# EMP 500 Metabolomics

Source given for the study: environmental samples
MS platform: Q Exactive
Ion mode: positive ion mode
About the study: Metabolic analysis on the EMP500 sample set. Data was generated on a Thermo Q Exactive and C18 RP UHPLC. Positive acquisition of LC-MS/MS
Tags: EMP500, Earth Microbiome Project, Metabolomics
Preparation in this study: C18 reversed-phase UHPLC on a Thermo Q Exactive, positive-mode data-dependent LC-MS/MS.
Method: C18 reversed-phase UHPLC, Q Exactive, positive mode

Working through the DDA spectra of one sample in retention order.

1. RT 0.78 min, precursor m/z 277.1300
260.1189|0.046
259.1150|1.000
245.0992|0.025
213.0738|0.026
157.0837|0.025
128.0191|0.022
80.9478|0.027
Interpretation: Not annotated.

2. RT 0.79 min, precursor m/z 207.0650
207.0652|0.476 [C11H11O4+ (precursor)]
203.0405|0.046
189.0545|0.281 [C11H9O3+ (loss of H2O)]
185.0291|0.493
184.9686|0.056
184.9087|0.053
184.0455|0.147
179.0706|0.156 [C10H11O3+ (loss of CO)]
167.0192|0.044
165.0543|0.050 [C9H9O3+ (loss of C2H2O)]
161.0597|0.267 [C10H9O2+ (loss of CH2O2)]
161.0296|0.228
149.0592|0.044 [C9H9O2+ (loss of C2H2O2)]
147.0441|0.198 [C9H7O2+ (loss of C2H4O2)]
143.9973|0.066
137.0598|0.059 [C8H9O2+ (loss of C3H2O2)]
133.0650|0.131 [C9H9O+ (loss of C2H2O3)]
125.0232|0.135 [C6H5O3+ (loss of C5H6O)]
121.0284|0.243 [C7H5O2+ (loss of C4H6O2)]
111.0438|0.046 [C6H7O2+ (loss of C5H4O2)]
110.0318|0.072
109.0650|0.052 [C7H9O+ (loss of C4H2O3)]
109.0284|1.000 [C6H5O2+ (loss of C5H6O2)]
105.0698|0.045 [C8H9+]
102.9702|0.050
101.0597|0.325
97.0285|0.156 [C5H5O2+]
95.0129|0.073 [C5H3O2+]
89.0598|0.144
87.0442|0.295 [C4H7O2+]
84.9599|0.366
81.0336|0.378 [C5H5O+]
80.9480|0.733
73.0287|0.157 [C3H5O2+]
69.0338|0.070 [C4H5O+]
60.0449|0.123
Interpretation: The ion is C11H11O4+. (p = 0.99)

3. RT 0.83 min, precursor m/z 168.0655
168.0655|0.158 [C8H10NO3+ (precursor)]
151.0967|0.027
146.0298|0.075
143.9968|0.032
128.0192|0.284
127.0389|0.362 [C6H7O3+ (loss of C2H3N)]
126.0549|0.125 [C6H8NO2+ (loss of C2H2O)]
120.9808|0.044
118.0346|0.021
116.9660|0.023
110.0319|0.029
110.0088|0.027
109.0284|1.000 [C6H5O2+ (loss of C2H5NO)]
102.9702|0.115
100.0243|0.045
98.0600|0.046 [C5H8NO+ (loss of C3H2O2)]
89.0597|0.064
84.9598|0.548
83.0493|0.030
81.0337|0.157 [C5H5O+ (loss of C3H5NO2)]
69.0338|0.096 [C4H5O+ (loss of C4H5NO2)]
Interpretation: The ion is C8H10NO3+. (p = 0.98)

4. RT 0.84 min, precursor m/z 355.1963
248.1856|0.069
204.1596|0.077
177.1123|0.082
164.9206|0.064
160.1338|0.051
133.0859|0.463
98.0966|0.024
89.0597|1.000 [C4H9O2+]
87.0442|0.039
82.9449|0.100
80.9481|0.117
73.0287|0.775 [C3H5O2+]
Interpretation: Ion C15H31O9+, likely [M+H]+ of C15H30O9; structure open. (p = 0.96).
Structure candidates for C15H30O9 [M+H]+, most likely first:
  22% O=COCCOCCOCCOCCOCCOCCOCCO (in silico)
  78% other

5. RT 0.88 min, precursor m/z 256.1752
240.1523|0.026
239.1488|0.542 [C10H23O6+ (loss of NH3)]
195.1227|0.039
177.1121|0.086
151.0965|0.052 [C6H15O4+]
133.0859|0.596
107.0702|0.024
89.0597|1.000 [C4H9O2+]
80.9479|0.029
Interpretation: [M+NH4]+ of C10H22O6: pentaethylene glycol, OCCOCCOCCOCCOCCO. (p = 0.91).
Structure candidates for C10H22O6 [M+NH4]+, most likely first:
  91% pentaethylene glycol, OCCOCCOCCOCCOCCO
  9% other
